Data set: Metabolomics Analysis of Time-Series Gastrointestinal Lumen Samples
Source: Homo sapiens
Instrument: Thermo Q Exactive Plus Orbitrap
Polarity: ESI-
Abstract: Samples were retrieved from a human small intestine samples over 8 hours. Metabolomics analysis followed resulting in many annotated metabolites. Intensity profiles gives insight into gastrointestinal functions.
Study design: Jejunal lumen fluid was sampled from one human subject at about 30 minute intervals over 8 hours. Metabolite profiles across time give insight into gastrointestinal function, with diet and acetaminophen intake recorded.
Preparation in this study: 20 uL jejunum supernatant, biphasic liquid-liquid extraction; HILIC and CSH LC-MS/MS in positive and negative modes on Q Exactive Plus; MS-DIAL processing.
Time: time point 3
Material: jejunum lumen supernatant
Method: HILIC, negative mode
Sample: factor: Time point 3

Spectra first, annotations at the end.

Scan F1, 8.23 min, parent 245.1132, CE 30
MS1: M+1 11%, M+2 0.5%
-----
• 130.0857=999 (C6H12NO2-)
• 227.1025=354 (C10H15N2O4- (loss of H2O))
• 155.0447=250 (C6H7N2O3- (loss of C4H10O2))
• 183.1129=173 (C9H15N2O2- (loss of CH2O3))
• 210.0758=139 (C10H12NO4- (loss of H2O + NH3))
• 113.0340=133 (C4H5N2O2-)
• 140.0701=100 (C7H10NO2-)
• 116.0700=53 (C5H10NO2-)
• 109.0153=50
• 140.1067=50 (C8H14NO-)
• 156.1013=44 (C8H14NO2- (loss of C2H3NO3))
• 117.0738=41
• 166.0861=38
• 183.1317=37
-----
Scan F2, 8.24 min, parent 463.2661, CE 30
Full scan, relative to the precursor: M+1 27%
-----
• 463.2661=999 (precursor)
• 213.1233=859 (C10H17N2O3-)
• 169.1328=100 (C9H17N2O-)
• 169.0968=99 (C8H13N2O2-)
• 205.1454=64
• 233.1033=61
• 67.0284=60 (C3H3N2-)
• 339.2433=58
• 274.2351=48
• 266.1545=48
-----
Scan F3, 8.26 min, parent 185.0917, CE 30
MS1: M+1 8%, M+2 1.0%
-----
• 185.0918=999 (precursor)
• 114.0544=386 (C5H8NO2- (loss of C3H5NO))
• 96.0439=209 (C5H6NO- (loss of C3H7NO2))
• 141.1018=101 (C7H13N2O- (loss of CO2))
• 70.0282=43 (C3H4NO-)
• 98.0595=16 (C5H8NO- (loss of C3H5NO2))
-----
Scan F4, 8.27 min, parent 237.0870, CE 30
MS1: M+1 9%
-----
• 73.0391=999 (C2H5N2O-)
• 237.0869=848 (precursor)
• 180.0657=389 (C9H10NO3- (loss of C2H3NO))
• 119.0486=218 (C8H7O-)
• 193.0966=90 (C10H13N2O2- (loss of CO2))
• 107.0483=72 (C7H7O-)
• 60.9519=45
-----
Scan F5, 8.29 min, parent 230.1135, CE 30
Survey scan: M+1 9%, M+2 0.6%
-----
• 116.0701=999 (C5H10NO2-)
• 230.1134=608 (precursor)
• 113.0340=316 (C4H5N2O2-)
• 98.0231=224 (C4H4NO2-)
• 213.0867=208 (C9H13N2O4- (loss of NH3))
• 127.0860=202 (C6H11N2O-)
• 169.0966=121 (C8H13N2O2- (loss of CH3NO2))
• 129.1018=91 (C6H13N2O-)
• 186.1236=74 (C8H16N3O2- (loss of CO2))
• 97.9296=59
• 58.0283=55 (C2H4NO-)
• 173.9462=43
• 113.9244=39
• 196.0591=38
-----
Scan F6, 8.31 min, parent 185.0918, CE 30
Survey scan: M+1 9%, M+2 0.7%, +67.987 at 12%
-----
• 185.0918=999 (precursor)
• 114.0545=436 (C5H8NO2- (loss of C3H5NO))
• 96.0438=224 (C5H6NO- (loss of C3H7NO2))
• 141.1017=90 (C7H13N2O- (loss of CO2))
• 70.0281=35 (C3H4NO-)
• 116.9272=28
• 98.0597=21 (C5H8NO- (loss of C3H5NO2))
• 130.8843=21
• 109.9253=17
• 56.9234=17
-----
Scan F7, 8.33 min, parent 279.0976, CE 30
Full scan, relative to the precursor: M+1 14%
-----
• 164.0704=999 (C9H10NO2-)
• 261.0871=352 (C13H13N2O4- (loss of H2O))
• 126.0420=308 (C5H6N2O2-•)
• 217.0969=288 (C12H13N2O2- (loss of CH2O3))
• 175.0857=257 (C10H11N2O-)
• 147.0434=143 (C9H7O2-)
• 148.0750=125 (C9H10NO-)
• 113.0338=115 (C4H5N2O2-)
• 199.8419=96
• 200.0698=90 (C12H10NO2- (loss of CH5NO3))
• 208.1147=84
• 199.8251=80
• 142.0385=77
• 233.0055=72
• 109.0159=72
• 236.8476=70
-----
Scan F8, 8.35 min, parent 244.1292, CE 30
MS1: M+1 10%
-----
• 226.1185=999 (C10H16N3O3- (loss of H2O))
• 244.1294=661 (precursor)
• 129.1018=520 (C6H13N2O-)
• 114.0180=411 (C4H4NO3-)
• 96.0075=229 (C4H2NO2-)
• 70.0283=128 (C3H4NO-)
• 200.1392=96 (C9H18N3O2- (loss of CO2))
• 131.0448=55 (C4H7N2O3-)
• 74.0231=53 (C2H4NO2-)
• 58.0282=43 (C2H4NO-)
-----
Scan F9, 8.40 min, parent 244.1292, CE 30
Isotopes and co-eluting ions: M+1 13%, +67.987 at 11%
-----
• 226.1182=999 (C10H16N3O3- (loss of H2O))
• 244.1296=735 (precursor)
• 129.1019=468 (C6H13N2O-)
• 114.0182=352 (C4H4NO3-)
• 96.0077=190 (C4H2NO2-)
• 198.7777=137
• 207.9459=93
• 70.0283=86 (C3H4NO-)
• 161.9407=74
• 58.0281=69 (C2H4NO-)
• 200.1400=54
• 130.0854=47 (C6H12NO2-)
-----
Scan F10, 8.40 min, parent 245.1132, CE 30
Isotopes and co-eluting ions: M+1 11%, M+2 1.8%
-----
• 245.1132=999 (precursor)
• 116.0701=941 (C5H10NO2-)
• 201.1232=613 (C9H17N2O3- (loss of CO2))
• 227.1025=478 (C10H15N2O4- (loss of H2O))
• 128.0338=470 (C5H6NO3-)
• 157.1331=315 (C8H17N2O- (loss of C2O4))
• 183.1122=192 (C9H15N2O2- (loss of CH2O3))
• 115.0861=186 (C5H11N2O-)
• 102.0543=133 (C4H8NO2-)
• 130.0858=57
-----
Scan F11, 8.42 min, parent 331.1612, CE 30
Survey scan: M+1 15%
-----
• 301.1505=999 (C12H21N4O5- (loss of CH2O))
• 331.1608=855 (precursor)
• 115.0861=536 (C5H11N2O-)
• 74.0231=362 (C2H4NO2-)
• 269.1609=354 (C12H21N4O3- (loss of CH2O3))
• 244.1292=231
• 104.0338=217 (C3H6NO3-)
• 172.1075=210 (C7H14N3O2-)
• 155.0810=171 (C7H11N2O2-)
• 113.0705=162 (C5H9N2O-)
• 145.0600=117 (C5H9N2O3-)
• 226.1183=116 (C10H16N3O3-)
• 257.1604=110 (C11H21N4O3- (loss of C2H2O3))
• 173.0914=89 (C7H13N2O3-)
• 197.9575=88
• 200.1384=73 (C9H18N3O2-)
• 127.0492=45 (C5H7N2O2-)
• 239.1499=44 (C11H19N4O2- (loss of C2H4O4))
• 87.0547=42 (C3H7N2O-)
• 86.0231=41 (C3H4NO2-)
• 88.0390=40
• 170.0921=39
• 110.0234=38
• 182.1287=38
• 158.0917=37
• 186.1234=36
• 101.0701=34
-----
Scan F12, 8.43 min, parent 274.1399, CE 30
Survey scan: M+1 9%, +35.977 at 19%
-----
• 244.1293=999 (C10H18N3O4- (loss of CH2O))
• 88.0388=678 (C3H6NO2-)
• 155.0814=214 (C7H11N2O2-)
• 274.1387=183 (precursor)
• 200.1395=140
• 101.0708=97 (C4H9N2O-)
-----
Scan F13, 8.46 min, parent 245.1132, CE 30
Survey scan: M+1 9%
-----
• 245.1126=999 (precursor)
• 116.0702=881 (C5H10NO2-)
• 201.1229=607 (C9H17N2O3- (loss of CO2))
• 227.1030=526 (C10H15N2O4- (loss of H2O))
• 157.1334=451 (C8H17N2O- (loss of C2O4))
• 128.0335=336 (C5H6NO3-)
• 130.0854=156
• 115.0861=125 (C5H11N2O-)
• 183.1118=123 (C9H15N2O2- (loss of CH2O3))
• 97.8927=68
-----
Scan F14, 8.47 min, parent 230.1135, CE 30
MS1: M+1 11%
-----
• 186.1235=999 (C8H16N3O2- (loss of CO2))
• 230.1138=937 (precursor)
• 74.0231=746 (C2H4NO2-)
• 87.0547=505 (C3H7N2O-)
• 155.0811=401 (C7H11N2O2- (loss of C2H5NO2))
• 129.1019=199 (C6H13N2O-)
• 127.0863=179 (C6H11N2O-)
• 97.9299=167
• 113.9246=155
• 173.9461=143
• 185.9457=138
• 114.9326=48
• 184.9374=46
• 98.9377=46
• 116.0706=43
• 115.0855=39 (C5H11N2O-)
-----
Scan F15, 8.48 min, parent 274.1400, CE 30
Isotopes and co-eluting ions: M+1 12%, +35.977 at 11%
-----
• 244.1293=999 (C10H18N3O4- (loss of CH2O))
• 74.0233=586 (C2H4NO2-)
• 230.1131=468 (C9H16N3O4- (loss of C2H4O))
• 274.1402=379 (precursor)
• 200.1395=316
• 186.1233=312 (C8H16N3O2- (loss of C3H4O3))
• 177.9015=258
• 212.1394=229 (C10H18N3O2- (loss of CH2O3))
• 199.9388=201
• 87.0545=117 (C3H7N2O-)
• 88.0388=103 (C3H6NO2-)
• 169.0968=94 (C8H13N2O2-)
• 104.0332=88 (C3H6NO3-)
• 198.0806=63
• 141.1022=58 (C7H13N2O-)
-----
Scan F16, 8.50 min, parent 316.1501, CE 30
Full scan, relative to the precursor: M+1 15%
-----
• 316.1496=999 (precursor)
• 128.0338=856 (C5H6NO3-)
• 187.1070=786 (C8H15N2O3-)
• 116.0703=272 (C5H10NO2-)
• 146.0447=243 (C5H8NO4-)
• 169.0972=240 (C8H13N2O2-)
• 102.0545=218 (C4H8NO2-)
• 272.1610=201
• 181.0602=64 (C8H9N2O3-)
• 295.8597=57
• 88.0392=54 (C3H6NO2-)
• 84.0444=48 (C4H6NO-)
• 128.1635=47
• 186.9703=46
• 168.7958=45
• 164.8311=45
-----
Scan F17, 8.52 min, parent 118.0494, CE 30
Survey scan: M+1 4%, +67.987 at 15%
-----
• 74.0232=999 (C2H4NO2- glycinate)
• 72.0075=428 (C2H2NO2- (loss of C2H6O))
• 118.0490=191 (precursor)
• 100.9238=63
• 60.0740=47
• 58.9162=45
-----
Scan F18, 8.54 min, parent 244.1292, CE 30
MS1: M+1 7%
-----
• 244.1292=999 (precursor)
• 182.1284=613 (C9H16N3O- (loss of CH2O3))
• 226.1190=592 (C10H16N3O3- (loss of H2O))
• 115.0862=269 (C5H11N2O-)
• 127.0499=242 (C5H7N2O2-)
• 200.1396=107 (C9H18N3O2- (loss of CO2))
• 145.0602=105 (C5H9N2O3- (loss of C5H9NO))
• 208.1086=54 (C10H14N3O2- (loss of 2 H2O))
• 131.8329=27
• 185.1555=24
• 118.1044=23
-----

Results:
F1 (245.1132): Likely formula C10H18N2O5 ([M-H]-, ion C10H17N2O5-). Likely class: Carboxylic acids and derivatives.
Candidates for C10H18N2O5 [M-H]-, with the chance of each: aspartylleucine, CC(C)CC(NC(=O)C(N)CC(=O)O)C(=O)O, p=0.16; Asp-Ile, CCC(C)C(NC(=O)C(N)CC(=O)O)C(=O)O, p=0.14; none of these, p=0.70
F2 (463.2661): Likely formula C22H36N6O5 ([M-H]-, ion C22H35N6O5-). Likely class: Polypeptides.
F3 (185.0917): Composition C8H13N2O3-; not identified further. Likely class: Carboxylic acids and derivatives.
F4 (237.0870): [M-H]- of Gly-Tyr (C11H14N2O4); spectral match. NCC(O)=NC(Cc1ccc(O)cc1)C(=O)O. (Organic acids and derivatives / Carboxylic acids and derivatives)
F5 (230.1135): Composition C9H16N3O4-; not identified further. Likely class: Carboxylic acids and derivatives.
F6 (185.0918): Composition C8H13N2O3-; not identified further. Likely class: Carboxylic acids and derivatives.
F7 (279.0976): C13H16N2O5, seen as [M-H]-. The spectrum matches Asp-Phe, NC(CC(=O)O)C(=O)NC(Cc1ccccc1)C(=O)O (MSI level 2). (Organic acids and derivatives > Carboxylic acids and derivatives)
F8 (244.1292): Composition C10H18N3O4-; not identified further. Likely class: Carboxylic acids and derivatives.
F9 (244.1292): Composition C10H18N3O4-; not identified further. Likely class: Carboxylic acids and derivatives.
F10 (245.1132): [M-H]- of Val-Glu (C10H18N2O5); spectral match. CC(C)C(N)C(=O)NC(CCC(=O)O)C(=O)O
F11 (331.1612): Likely formula C13H24N4O6 ([M-H]-, ion C13H23N4O6-). Likely class: Polypeptides.
Candidates for C13H24N4O6 [M-H]-, with the chance of each: CC(NC(=O)CNC(=O)C(N)C(C)C)C(=O)NC(CO)C(=O)O (in silico), p=0.22; none of these, p=0.78
F12 (274.1399): Composition C11H20N3O5-; not identified further. Likely class: Polypeptides. May be an in-source fragment.
F13 (245.1132): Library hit: Val-Glu; C10H18N2O5; [M-H]-; CC(C)C(N)C(=O)NC(CCC(=O)O)C(=O)O. Belongs to Organic acids and derivatives / Carboxylic acids and derivatives.
F14 (230.1135): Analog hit: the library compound | CC(C)C(=O)NCC(=O)NCC(=O)O | [M-H]- | delta +29.0265 | +CH3N. Ion C9H16N3O4-, neutral C9H17N3O4. The formula is firmer than the structure. Possibly an in-source product of F15.
F15 (274.1400): Composition C11H20N3O5-; not identified further. Likely class: Carboxylic acids and derivatives. May be an in-source fragment.
F16 (316.1501): Composition C13H22N3O6-; not identified further. Likely class: Polypeptides.
F17 (118.0494): C4H9NO3, seen as [M-H]-; assigned to threonine, CC(O)C(N)C(=O)O. Likely class: Carboxylic acids and derivatives.
Candidates for C4H9NO3 [M-H]-, with the chance of each: threonine, CC(O)C(N)C(=O)O, p=0.93; none of these, p=0.07
F18 (244.1292): Composition C10H18N3O4-; not identified further. Likely class: Carboxylic acids and derivatives.
